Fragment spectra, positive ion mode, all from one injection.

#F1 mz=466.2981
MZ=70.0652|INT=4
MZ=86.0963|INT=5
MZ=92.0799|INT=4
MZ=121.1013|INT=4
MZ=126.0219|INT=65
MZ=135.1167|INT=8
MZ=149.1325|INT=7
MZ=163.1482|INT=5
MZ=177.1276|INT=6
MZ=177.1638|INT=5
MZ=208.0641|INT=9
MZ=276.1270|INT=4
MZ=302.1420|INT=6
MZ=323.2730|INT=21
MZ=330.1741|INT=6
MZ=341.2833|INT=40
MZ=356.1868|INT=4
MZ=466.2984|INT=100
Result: Ion formula C26H44NO4S+; adduct and structure open. Retention 10.3 min.
Fragment ions: 466.2984: C26H44NO4S+ precursor; 341.2833: C24H37O+; 330.1741: C16H28NO4S+; 323.2730: C24H35+; 302.1420: C14H24NO4S+; 276.1270: C12H22NO4S+; 208.0641: C7H14NO4S+; 177.1638: C13H21+; 177.1276: C12H17O+; 163.1482: C12H19+; 149.1325: C11H17+; 135.1167: C10H15+; 126.0219: C2H8NO3S+; 121.1013: C9H13+; 86.0963: C5H12N+; 70.0652: C4H8N+

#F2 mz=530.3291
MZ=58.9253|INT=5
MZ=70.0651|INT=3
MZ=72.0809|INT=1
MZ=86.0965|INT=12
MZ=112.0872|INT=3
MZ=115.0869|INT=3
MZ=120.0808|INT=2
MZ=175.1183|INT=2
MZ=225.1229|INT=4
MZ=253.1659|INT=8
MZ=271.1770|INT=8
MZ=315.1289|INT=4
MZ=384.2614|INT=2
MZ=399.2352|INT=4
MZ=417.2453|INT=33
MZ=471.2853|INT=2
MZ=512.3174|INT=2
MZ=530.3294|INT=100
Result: Ion C23H44N7O7+, likely [M+H]+ of C23H43N7O7; structure open. Retention 10.2 min.
Fragment ions: 530.3294: C23H44N7O7+ precursor; 512.3174: C23H42N7O6+ loss of H2O; 417.2453: C17H33N6O6+; 399.2352: C17H31N6O5+; 384.2614: C18H34N5O4+; 315.1289: C12H19N4O6+; 271.1770: C12H23N4O3+; 253.1659: C12H21N4O2+; 225.1229: C11H17N2O3+; 175.1183: C6H15N4O2+; 120.0808: C8H10N+; 115.0869: C5H11N2O+; 112.0872: C5H10N3+; 86.0965: C5H12N+; 72.0809: C4H10N+; 70.0651: C4H8N+

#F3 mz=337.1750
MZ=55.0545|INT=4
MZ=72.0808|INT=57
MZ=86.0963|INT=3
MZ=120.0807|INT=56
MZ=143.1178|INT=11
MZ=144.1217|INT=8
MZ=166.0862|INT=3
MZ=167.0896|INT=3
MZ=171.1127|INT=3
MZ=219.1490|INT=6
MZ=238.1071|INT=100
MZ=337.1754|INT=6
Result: Ion C17H25N2O5+, likely [M+H]+ of C17H24N2O5; structure open. Class: Carboxylic acids and derivatives. Retention 10.0 min.
Fragment ions: 337.1754: C17H25N2O5+ precursor; 238.1071: C12H16NO4+ loss of C5H9NO; 219.1490: C13H19N2O+; 143.1178: C7H15N2O+; 120.0807: C8H10N+; 72.0808: C4H10N+

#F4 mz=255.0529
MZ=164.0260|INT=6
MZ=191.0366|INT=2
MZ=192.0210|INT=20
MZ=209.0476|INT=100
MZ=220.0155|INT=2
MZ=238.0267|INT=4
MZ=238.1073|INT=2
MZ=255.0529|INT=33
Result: Ion C11H12ClN2O3+, likely [M+H]+ of C11H11ClN2O3; structure open. Retention 9.6 min.
Candidates for C11H11ClN2O3 [M+H]+, with the chance of each: NC(CC1C(=O)Nc2cccc(Cl)c21)C(=O)O (in silico) (10%); NC(CC1C(=O)Nc2ccc(Cl)cc21)C(=O)O (in silico) (4%); other (86%)
Fragment ions: 255.0529: C11H12ClN2O3+ precursor; 238.0267: C11H9ClNO3+ loss of NH3; 209.0476: C10H10ClN2O+ loss of CH2O2; 192.0210: C10H7ClNO+ loss of CH5NO2; 164.0260: C9H7ClN+ loss of C2H5NO3

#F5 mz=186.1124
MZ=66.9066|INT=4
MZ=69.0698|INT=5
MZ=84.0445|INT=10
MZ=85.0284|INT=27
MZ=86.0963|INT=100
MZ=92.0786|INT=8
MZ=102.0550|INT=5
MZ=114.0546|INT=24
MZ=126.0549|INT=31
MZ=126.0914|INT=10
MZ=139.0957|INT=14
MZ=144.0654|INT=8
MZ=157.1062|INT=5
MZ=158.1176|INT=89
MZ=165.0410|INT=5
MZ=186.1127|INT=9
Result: Ion formula C9H16NO3+; adduct and structure open. Retention 10.1 min.
Fragment ions: 186.1127: C9H16NO3+ precursor; 158.1176: C8H16NO2+ loss of CO; 144.0654: C6H10NO3+ loss of C3H6; 126.0914: C7H12NO+ loss of C2H4O2; 126.0549: C6H8NO2+ loss of C3H8O; 114.0546: C5H8NO2+ loss of C4H8O; 102.0550: C4H8NO2+ loss of C5H8O; 86.0963: C5H12N+; 85.0284: C4H5O2+; 84.0445: C4H6NO+; 69.0698: C5H9+

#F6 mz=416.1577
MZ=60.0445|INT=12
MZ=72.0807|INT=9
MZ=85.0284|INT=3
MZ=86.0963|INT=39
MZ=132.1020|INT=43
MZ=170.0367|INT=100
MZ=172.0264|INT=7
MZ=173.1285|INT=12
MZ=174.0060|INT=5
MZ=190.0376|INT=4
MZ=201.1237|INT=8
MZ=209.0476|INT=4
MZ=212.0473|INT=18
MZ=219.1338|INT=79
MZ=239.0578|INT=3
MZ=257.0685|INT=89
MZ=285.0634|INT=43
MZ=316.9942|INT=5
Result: Ion C18H27ClN3O6+, likely [M+H]+ of C18H26ClN3O6; structure open. Class: Carboxylic acids and derivatives. Retention 9.8 min.
Candidates for C18H26ClN3O6 [M+H]+, with the chance of each: CC(C)CC(NC(=O)C(CO)NC(=O)C(N)Cc1ccc(O)c(Cl)c1)C(=O)O (in silico) (19%); CCC(C)C(NC(=O)C(CO)NC(=O)C(N)Cc1ccc(O)c(Cl)c1)C(=O)O (in silico) (5%); other (76%)
Fragment ions: 285.0634: C12H14ClN2O4+; 257.0685: C11H14ClN2O3+; 219.1338: C9H19N2O4+; 212.0473: C10H11ClNO2+; 209.0476: C10H10ClN2O+; 201.1237: C9H17N2O3+; 174.0060: C5H5ClN3O2+; 173.1285: C8H17N2O2+; 172.0264: C6H7ClN3O+; 170.0367: C8H9ClNO+; 132.1020: C6H14NO2+; 86.0963: C5H12N+; 72.0807: C4H10N+; 60.0445: C2H6NO+

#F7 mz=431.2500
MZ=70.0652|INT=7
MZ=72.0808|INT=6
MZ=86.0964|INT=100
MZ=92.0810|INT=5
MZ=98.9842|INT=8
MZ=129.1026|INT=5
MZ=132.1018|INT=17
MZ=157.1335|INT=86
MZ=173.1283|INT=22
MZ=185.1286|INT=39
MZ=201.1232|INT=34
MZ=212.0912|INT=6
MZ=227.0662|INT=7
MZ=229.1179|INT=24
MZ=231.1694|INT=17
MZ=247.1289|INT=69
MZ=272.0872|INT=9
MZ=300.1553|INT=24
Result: Ion C19H35N4O7+, likely [M+H]+ of C19H34N4O7; structure open. Class: Polypeptides. Retention 9.9 min.
Fragment ions: 300.1553: C13H22N3O5+; 272.0872: C10H14N3O6+; 247.1289: C10H19N2O5+; 231.1694: C11H23N2O3+; 229.1179: C10H17N2O4+; 227.0662: C9H11N2O5+; 212.0912: C10H14NO4+; 201.1232: C9H17N2O3+; 185.1286: C9H17N2O2+; 173.1283: C8H17N2O2+; 157.1335: C8H17N2O+; 132.1018: C6H14NO2+; 129.1026: C6H13N2O+; 86.0964: C5H12N+; 72.0808: C4H10N+; 70.0652: C4H8N+

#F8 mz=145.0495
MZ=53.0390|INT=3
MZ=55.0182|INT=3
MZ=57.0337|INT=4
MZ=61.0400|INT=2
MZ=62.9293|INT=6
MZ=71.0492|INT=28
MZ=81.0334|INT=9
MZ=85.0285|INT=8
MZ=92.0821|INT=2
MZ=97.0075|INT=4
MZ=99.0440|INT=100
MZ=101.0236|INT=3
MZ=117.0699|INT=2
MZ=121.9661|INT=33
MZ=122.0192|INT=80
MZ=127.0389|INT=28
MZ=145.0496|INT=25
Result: Ion formula C6H9O4+; adduct and structure open. Retention 10.1 min.
Fragment ions: 145.0496: C6H9O4+ precursor; 127.0389: C6H7O3+ loss of H2O; 99.0440: C5H7O2+ loss of CH2O2; 85.0285: C4H5O2+ loss of C2H4O2; 81.0334: C5H5O+ loss of CH2O2 + H2O; 71.0492: C4H7O+ loss of C2H2O3

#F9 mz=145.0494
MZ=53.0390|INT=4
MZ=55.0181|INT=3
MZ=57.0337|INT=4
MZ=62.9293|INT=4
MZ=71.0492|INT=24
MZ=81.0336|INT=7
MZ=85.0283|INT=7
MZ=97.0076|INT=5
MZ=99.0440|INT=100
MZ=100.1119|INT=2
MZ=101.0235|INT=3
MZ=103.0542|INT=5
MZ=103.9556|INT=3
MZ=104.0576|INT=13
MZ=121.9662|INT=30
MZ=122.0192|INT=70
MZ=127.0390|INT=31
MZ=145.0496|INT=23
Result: Ion formula C6H9O4+; adduct and structure open. Retention 10.2 min.
Fragment ions: 145.0496: C6H9O4+ precursor; 127.0390: C6H7O3+ loss of H2O; 99.0440: C5H7O2+ loss of CH2O2; 85.0283: C4H5O2+ loss of C2H4O2; 81.0336: C5H5O+ loss of CH2O2 + H2O; 71.0492: C4H7O+ loss of C2H2O3; 57.0337: C3H5O+ loss of C3H4O3; 53.0390: C4H5+ loss of C2H4O4

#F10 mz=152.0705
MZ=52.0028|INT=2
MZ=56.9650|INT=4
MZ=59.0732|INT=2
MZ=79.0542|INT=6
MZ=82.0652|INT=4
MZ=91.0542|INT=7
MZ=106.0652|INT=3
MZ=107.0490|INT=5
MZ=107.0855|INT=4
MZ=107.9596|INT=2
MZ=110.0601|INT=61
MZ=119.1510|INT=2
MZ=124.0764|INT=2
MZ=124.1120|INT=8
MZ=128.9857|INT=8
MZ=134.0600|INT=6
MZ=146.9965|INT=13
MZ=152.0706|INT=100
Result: Ion formula C8H10NO2+; adduct and structure open. Retention 9.7 min.
Candidates for C8H9NO2 [M+H]+, with the chance of each: Acetaminophen, CC(=O)Nc1ccc(O)cc1 (36%); 1,2,3,6-Tetrahydrophthalimide, O=C1NC(=O)C2CC=CCC12 (4%); other (60%)
Fragment ions: 152.0706: C8H10NO2+ precursor; 134.0600: C8H8NO+ loss of H2O; 124.0764: C7H10NO+ loss of CO; 110.0601: C6H8NO+ loss of C2H2O; 107.0490: C7H7O+ loss of CH3NO; 106.0652: C7H8N+ loss of CH2O2; 91.0542: C7H7+ loss of CH3NO2; 82.0652: C5H8N+ loss of C3H2O2; 79.0542: C6H7+ loss of C2H3NO2

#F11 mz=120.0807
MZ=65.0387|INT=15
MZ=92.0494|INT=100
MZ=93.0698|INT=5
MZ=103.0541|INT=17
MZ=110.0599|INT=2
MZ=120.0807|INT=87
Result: Ion formula C8H10N+; adduct and structure open. May be an in-source fragment. Retention 10.4 min.
Fragment ions: 120.0807: C8H10N+ precursor; 103.0541: C8H7+ loss of NH3; 93.0698: C7H9+ loss of HCN; 92.0494: C6H6N+ loss of C2H4; 65.0387: C5H5+ loss of C3H5N

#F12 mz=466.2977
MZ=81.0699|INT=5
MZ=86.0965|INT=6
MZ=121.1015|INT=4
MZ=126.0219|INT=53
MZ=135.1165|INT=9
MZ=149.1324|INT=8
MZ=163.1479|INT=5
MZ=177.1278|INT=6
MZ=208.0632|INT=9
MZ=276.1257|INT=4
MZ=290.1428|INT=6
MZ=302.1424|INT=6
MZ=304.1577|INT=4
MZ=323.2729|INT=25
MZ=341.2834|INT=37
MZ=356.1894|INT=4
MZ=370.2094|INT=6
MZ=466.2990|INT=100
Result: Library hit: Taurolithocholic acid; C26H45NO5S; [M+H-H2O]+; CC(CCC(=O)NCCS(=O)(=O)O)C1CCC2C3CCC4CC(O)CCC4(C)C3CCC12C. A positional isomer or stereoisomer could give the same spectrum. Retention 10.4 min.
Fragment ions: 466.2990: C26H44NO4S+ precursor; 341.2834: C24H37O+; 323.2729: C24H35+; 302.1424: C14H24NO4S+; 290.1428: C13H24NO4S+; 276.1257: C12H22NO4S+; 208.0632: C7H14NO4S+; 177.1278: C12H17O+; 163.1479: C12H19+; 149.1324: C11H17+; 135.1165: C10H15+; 126.0219: C2H8NO3S+; 121.1015: C9H13+; 81.0699: C6H9+

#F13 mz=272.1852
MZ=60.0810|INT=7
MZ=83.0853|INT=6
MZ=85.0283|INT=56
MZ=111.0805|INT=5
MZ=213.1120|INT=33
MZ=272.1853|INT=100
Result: Level 3: CAR 7:1 | C14H25NO4 | [M+H]+. Retention 10.0 min.
Fragment ions: 272.1853: C14H26NO4+ precursor; 213.1120: C11H17O4+ loss of C3H9N; 111.0805: C7H11O+; 85.0283: C4H5O2+; 83.0853: C6H11+; 60.0810: C3H10N+

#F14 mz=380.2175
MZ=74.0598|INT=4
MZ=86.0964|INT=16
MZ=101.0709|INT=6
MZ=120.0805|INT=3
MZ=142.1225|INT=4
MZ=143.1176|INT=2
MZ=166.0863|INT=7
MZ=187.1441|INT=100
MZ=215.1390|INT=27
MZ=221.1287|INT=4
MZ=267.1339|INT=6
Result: Ion C19H30N3O5+, likely [M+H]+ of C19H29N3O5; structure open. Class: Polypeptides. Retention 9.8 min.
Candidates for C19H29N3O5 [M+H]+, with the chance of each: Thr-Ile-Phe, CCC(C)C(NC(=O)C(N)C(C)O)C(=O)NC(Cc1ccccc1)C(=O)O (44%); Thr-Leu-Phe, CC(C)CC(NC(=O)C(N)C(C)O)C(=O)NC(Cc1ccccc1)C(=O)O (7%); other (49%)
Fragment ions: 267.1339: C13H19N2O4+; 215.1390: C10H19N2O3+; 187.1441: C9H19N2O2+; 166.0863: C9H12NO2+; 101.0709: C4H9N2O+; 86.0964: C5H12N+

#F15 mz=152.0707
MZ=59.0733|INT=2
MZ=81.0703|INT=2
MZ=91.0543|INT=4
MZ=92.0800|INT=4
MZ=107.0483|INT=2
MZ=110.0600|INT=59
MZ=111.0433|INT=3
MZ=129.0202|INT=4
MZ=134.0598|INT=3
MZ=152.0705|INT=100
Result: Ion formula C8H10NO2+; adduct and structure open. Retention 10.3 min.
Fragment ions: 152.0705: C8H10NO2+ precursor; 134.0598: C8H8NO+ loss of H2O; 111.0433: C6H7O2+ loss of C2H3N; 110.0600: C6H8NO+ loss of C2H2O; 107.0483: C7H7O+ loss of CH3NO; 91.0543: C7H7+ loss of CH3NO2

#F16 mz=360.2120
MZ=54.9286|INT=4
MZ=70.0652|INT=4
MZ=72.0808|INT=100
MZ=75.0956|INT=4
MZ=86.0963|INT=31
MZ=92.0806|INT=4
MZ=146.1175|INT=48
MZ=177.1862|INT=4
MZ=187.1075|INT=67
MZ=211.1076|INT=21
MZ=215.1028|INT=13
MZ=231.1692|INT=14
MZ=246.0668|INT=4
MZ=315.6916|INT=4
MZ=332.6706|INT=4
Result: Ion C16H30N3O6+, likely [M+H]+ of C16H29N3O6; structure open. Class: Polypeptides. Retention 10.2 min.
Fragment ions: 215.1028: C9H15N2O4+; 211.1076: C10H15N2O3+; 187.1075: C8H15N2O3+; 146.1175: C7H16NO2+; 86.0963: C5H12N+; 72.0808: C4H10N+; 70.0652: C4H8N+

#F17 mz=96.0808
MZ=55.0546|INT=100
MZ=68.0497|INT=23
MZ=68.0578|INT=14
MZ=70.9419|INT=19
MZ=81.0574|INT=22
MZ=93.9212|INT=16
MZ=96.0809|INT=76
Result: Ion formula C6H10N+; adduct and structure open. Retention 10.3 min.
Fragment ions: 96.0809: C6H10N+ precursor; 68.0497: C4H6N+ loss of C2H4; 55.0546: C4H7+ loss of C2H3N

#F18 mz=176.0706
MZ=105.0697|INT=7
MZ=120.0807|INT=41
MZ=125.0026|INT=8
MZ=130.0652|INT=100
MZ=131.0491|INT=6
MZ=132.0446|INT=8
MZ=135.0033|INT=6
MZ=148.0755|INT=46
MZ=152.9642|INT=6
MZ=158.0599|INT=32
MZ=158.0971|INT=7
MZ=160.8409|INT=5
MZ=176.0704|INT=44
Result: Ion C10H10NO2+, likely [M+H]+ of C10H9NO2; structure open. Retention 10.3 min.
Fragment ions: 176.0704: C10H10NO2+ precursor; 158.0599: C10H8NO+ loss of H2O; 148.0755: C9H10NO+ loss of CO; 132.0446: C8H6NO+ loss of C2H4O; 131.0491: C9H7O+ loss of CH3NO; 130.0652: C9H8N+ loss of CH2O2; 120.0807: C8H10N+ loss of C2O2; 105.0697: C8H9+ loss of C2HNO2

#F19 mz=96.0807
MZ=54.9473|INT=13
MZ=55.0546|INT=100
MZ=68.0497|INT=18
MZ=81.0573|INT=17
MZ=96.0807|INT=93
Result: Ion formula C6H10N+; adduct and structure open. Retention 10.1 min.
Fragment ions: 96.0807: C6H10N+ precursor; 68.0497: C4H6N+ loss of C2H4; 55.0546: C4H7+ loss of C2H3N

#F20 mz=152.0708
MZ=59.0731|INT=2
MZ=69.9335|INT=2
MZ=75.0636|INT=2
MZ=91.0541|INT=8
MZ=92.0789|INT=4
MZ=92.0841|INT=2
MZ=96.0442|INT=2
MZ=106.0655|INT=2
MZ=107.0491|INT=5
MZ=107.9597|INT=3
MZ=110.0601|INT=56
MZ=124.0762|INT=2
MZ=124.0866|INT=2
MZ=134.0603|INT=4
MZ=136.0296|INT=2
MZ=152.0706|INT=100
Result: Ion formula C8H10NO2+; adduct and structure open. Retention 9.6 min.
Fragment ions: 152.0706: C8H10NO2+ precursor; 134.0603: C8H8NO+ loss of H2O; 110.0601: C6H8NO+ loss of C2H2O; 107.0491: C7H7O+ loss of CH3NO; 91.0541: C7H7+ loss of CH3NO2

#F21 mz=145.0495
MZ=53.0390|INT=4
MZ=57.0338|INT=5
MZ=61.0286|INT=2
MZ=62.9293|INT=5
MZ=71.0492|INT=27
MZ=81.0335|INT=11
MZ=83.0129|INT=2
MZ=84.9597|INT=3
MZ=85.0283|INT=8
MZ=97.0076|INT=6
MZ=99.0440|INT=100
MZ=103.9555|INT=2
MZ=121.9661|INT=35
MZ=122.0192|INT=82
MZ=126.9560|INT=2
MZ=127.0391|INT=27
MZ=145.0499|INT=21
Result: Ion formula C6H9O4+; adduct and structure open. May be an in-source fragment. Retention 9.6 min.
Fragment ions: 145.0499: C6H9O4+ precursor; 127.0391: C6H7O3+ loss of H2O; 99.0440: C5H7O2+ loss of CH2O2; 85.0283: C4H5O2+ loss of C2H4O2; 81.0335: C5H5O+ loss of CH2O2 + H2O; 71.0492: C4H7O+ loss of C2H2O3; 57.0338: C3H5O+ loss of C3H4O3; 53.0390: C4H5+ loss of C2H4O4

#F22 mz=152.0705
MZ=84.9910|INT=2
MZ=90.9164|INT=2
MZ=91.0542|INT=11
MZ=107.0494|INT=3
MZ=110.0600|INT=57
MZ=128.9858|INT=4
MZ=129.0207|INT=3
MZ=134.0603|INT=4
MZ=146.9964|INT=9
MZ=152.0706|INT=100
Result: Ion formula C8H10NO2+; adduct and structure open. Retention 9.9 min.
Fragment ions: 152.0706: C8H10NO2+ precursor; 134.0603: C8H8NO+ loss of H2O; 110.0600: C6H8NO+ loss of C2H2O; 107.0494: C7H7O+ loss of CH3NO; 91.0542: C7H7+ loss of CH3NO2

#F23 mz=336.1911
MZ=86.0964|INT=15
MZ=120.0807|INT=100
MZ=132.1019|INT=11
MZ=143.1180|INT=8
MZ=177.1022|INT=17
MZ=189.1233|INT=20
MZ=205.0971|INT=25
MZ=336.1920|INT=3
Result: Ion C17H26N3O4+, likely [M+H]+ of C17H25N3O4; structure open. Retention 10.1 min.
Candidates for C17H25N3O4 [M+H]+, with the chance of each: Gly-Phe-Leu, CC(C)CC(NC(=O)C(Cc1ccccc1)NC(=O)CN)C(=O)O (20%); Gly-Phe-Ile, CCC(C)C(NC(=O)C(Cc1ccccc1)NC(=O)CN)C(=O)O (6%); Phe-Gly-Leu, CC(C)CC(NC(=O)CNC(=O)C(N)Cc1ccccc1)C(=O)O (3%); other (71%)
Fragment ions: 336.1920: C17H26N3O4+ precursor; 205.0971: C11H13N2O2+; 189.1233: C8H17N2O3+; 177.1022: C10H13N2O+; 143.1180: C7H15N2O+; 132.1019: C6H14NO2+; 120.0807: C8H10N+; 86.0964: C5H12N+

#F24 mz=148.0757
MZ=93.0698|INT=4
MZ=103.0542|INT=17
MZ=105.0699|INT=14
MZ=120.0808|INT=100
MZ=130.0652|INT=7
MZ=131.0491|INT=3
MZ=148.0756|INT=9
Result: Ion formula C9H10NO+; adduct and structure open. May be an in-source fragment. Retention 10.3 min.
Fragment ions: 148.0756: C9H10NO+ precursor; 130.0652: C9H8N+ loss of H2O; 120.0808: C8H10N+ loss of CO; 105.0699: C8H9+ loss of HNCO; 103.0542: C8H7+ loss of CH3NO; 93.0698: C7H9+ loss of C2HNO

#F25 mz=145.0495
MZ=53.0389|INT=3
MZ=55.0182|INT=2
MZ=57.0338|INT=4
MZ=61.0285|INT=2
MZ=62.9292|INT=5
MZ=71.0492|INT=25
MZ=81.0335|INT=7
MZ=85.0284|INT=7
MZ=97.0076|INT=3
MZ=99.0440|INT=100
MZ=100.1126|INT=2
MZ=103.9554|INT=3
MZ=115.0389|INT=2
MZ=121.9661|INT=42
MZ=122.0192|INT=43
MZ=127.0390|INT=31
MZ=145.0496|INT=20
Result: Ion formula C6H9O4+; adduct and structure open. Retention 9.8 min.
Fragment ions: 145.0496: C6H9O4+ precursor; 127.0390: C6H7O3+ loss of H2O; 99.0440: C5H7O2+ loss of CH2O2; 85.0284: C4H5O2+ loss of C2H4O2; 81.0335: C5H5O+ loss of CH2O2 + H2O; 71.0492: C4H7O+ loss of C2H2O3

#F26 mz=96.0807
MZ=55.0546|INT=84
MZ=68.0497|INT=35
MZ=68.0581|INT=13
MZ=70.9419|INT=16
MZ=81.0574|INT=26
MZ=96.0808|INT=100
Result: Ion formula C6H10N+; adduct and structure open. Retention 10.0 min.
Fragment ions: 96.0808: C6H10N+ precursor; 68.0497: C4H6N+ loss of C2H4; 55.0546: C4H7+ loss of C2H3N

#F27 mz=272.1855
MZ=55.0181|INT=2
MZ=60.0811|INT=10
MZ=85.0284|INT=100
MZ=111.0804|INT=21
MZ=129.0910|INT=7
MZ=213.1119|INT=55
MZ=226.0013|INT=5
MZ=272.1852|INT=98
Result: Fragments are those of a acylcarnitine. Mass fits CAR 7:1, C14H25NO4, as [M+H]+. Double-bond position and branching are not determined. Retention 10.3 min.
Fragment ions: 272.1852: C14H26NO4+ precursor; 213.1119: C11H17O4+ loss of C3H9N; 129.0910: C7H13O2+; 111.0804: C7H11O+; 85.0284: C4H5O2+; 60.0811: C3H10N+

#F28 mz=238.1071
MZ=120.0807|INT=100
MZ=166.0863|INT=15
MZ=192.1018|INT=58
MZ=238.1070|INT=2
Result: Ion C12H16NO4+, likely [M+H]+ of C12H15NO4; structure open. Class: Carboxylic acids and derivatives. Retention 10.3 min.
Candidates for C12H15NO4 [M+H]+, with the chance of each: N-lactoyl-phenylalanine, CC(O)C(=O)NC(Cc1ccccc1)C(=O)O (27%); other (73%)
Fragment ions: 238.1070: C12H16NO4+ precursor; 192.1018: C11H14NO2+ loss of CH2O2; 166.0863: C9H12NO2+ loss of C3H4O2; 120.0807: C8H10N+

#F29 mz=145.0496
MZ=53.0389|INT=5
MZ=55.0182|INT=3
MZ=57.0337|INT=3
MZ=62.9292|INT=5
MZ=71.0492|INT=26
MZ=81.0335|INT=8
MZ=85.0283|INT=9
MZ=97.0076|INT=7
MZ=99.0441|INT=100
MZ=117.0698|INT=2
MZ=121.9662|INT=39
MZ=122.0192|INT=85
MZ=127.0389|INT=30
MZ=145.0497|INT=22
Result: Ion formula C6H9O4+; adduct and structure open. Retention 10.0 min.
Fragment ions: 145.0497: C6H9O4+ precursor; 127.0389: C6H7O3+ loss of H2O; 99.0441: C5H7O2+ loss of CH2O2; 85.0283: C4H5O2+ loss of C2H4O2; 81.0335: C5H5O+ loss of CH2O2 + H2O; 71.0492: C4H7O+ loss of C2H2O3; 53.0389: C4H5+ loss of C2H4O4

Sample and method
Sample origin: Homo sapiens
Run details: material: vaginal fluid; method: LC-MS/MS positive, data-dependent MS2 setting IE1
Title: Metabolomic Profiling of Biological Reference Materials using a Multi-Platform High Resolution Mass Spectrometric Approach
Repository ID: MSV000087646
